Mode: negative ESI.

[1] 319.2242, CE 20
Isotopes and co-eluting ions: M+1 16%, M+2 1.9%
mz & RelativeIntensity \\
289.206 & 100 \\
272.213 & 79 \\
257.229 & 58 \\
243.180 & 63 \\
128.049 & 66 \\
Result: No annotation. It comes off at 100 s.

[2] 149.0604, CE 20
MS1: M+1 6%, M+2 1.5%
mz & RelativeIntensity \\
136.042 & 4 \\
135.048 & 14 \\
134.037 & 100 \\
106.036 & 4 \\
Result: Ion C9H9O2-, likely [M-H]- of C9H10O2; structure open. It comes off at 134 s.

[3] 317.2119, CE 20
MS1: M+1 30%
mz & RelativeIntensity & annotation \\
301.201 & 10 &  \\
300.203 & 39 &  \\
299.217 & 9 &  \\
299.202 & 20 & C20H27O2- (loss of H2O) \\
299.179 & 12 &  \\
294.061 & 11 &  \\
288.197 & 10 &  \\
287.192 & 12 &  \\
281.192 & 18 & C20H25O- (loss of 2 H2O) \\
272.213 & 11 &  \\
272.193 & 9 &  \\
271.208 & 44 & C19H27O- (loss of CH2O2) \\
270.198 & 19 &  \\
269.188 & 100 & C19H25O- (loss of CH4O2) \\
259.204 & 10 & C18H27O- (loss of C2H2O2) \\
258.227 & 20 &  \\
257.242 & 9 &  \\
257.192 & 38 & C18H25O- (loss of C2H4O2) \\
255.178 & 39 & C18H23O- (loss of C2H6O2) \\
253.157 & 13 &  \\
243.179 & 12 &  \\
236.176 & 15 &  \\
225.074 & 14 &  \\
219.186 & 11 &  \\
215.185 & 67 &  \\
203.146 & 10 & C14H19O- \\
199.165 & 10 &  \\
199.143 & 15 &  \\
197.097 & 10 &  \\
178.823 & 10 &  \\
177.129 & 10 & C12H17O- \\
135.037 & 8 &  \\
133.069 & 15 &  \\
119.049 & 8 & C8H7O- \\
119.019 & 18 &  \\
111.045 & 22 & C6H7O2- \\
Result: The ion is C20H29O3-. It comes off at 174 s.

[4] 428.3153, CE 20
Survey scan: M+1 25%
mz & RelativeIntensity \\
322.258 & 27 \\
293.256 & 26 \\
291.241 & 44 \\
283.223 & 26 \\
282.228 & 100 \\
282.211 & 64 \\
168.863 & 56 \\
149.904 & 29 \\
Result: No annotation. It comes off at 160 s.

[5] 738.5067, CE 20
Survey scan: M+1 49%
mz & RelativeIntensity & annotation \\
738.503 & 32 & C41H73NO8P- (precursor) \\
476.282 & 3 &  \\
459.264 & 1 &  \\
458.280 & 2 &  \\
281.243 & 2 &  \\
280.235 & 15 &  \\
279.234 & 100 & C18H31O2- \\
277.209 & 1 &  \\
214.755 & 1 &  \\
153.002 & 3 &  \\
152.994 & 2 &  \\
Result: Ion C41H73NO8P-, likely [M-H]- of C41H74NO8P; structure open. It comes off at 209 s.

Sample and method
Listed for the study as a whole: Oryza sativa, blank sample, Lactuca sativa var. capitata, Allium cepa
Acquired on: Waters Xevo G2 Q-Tof
Sample: tissue: rhizome; organism: Zingiber officinale
Dataset: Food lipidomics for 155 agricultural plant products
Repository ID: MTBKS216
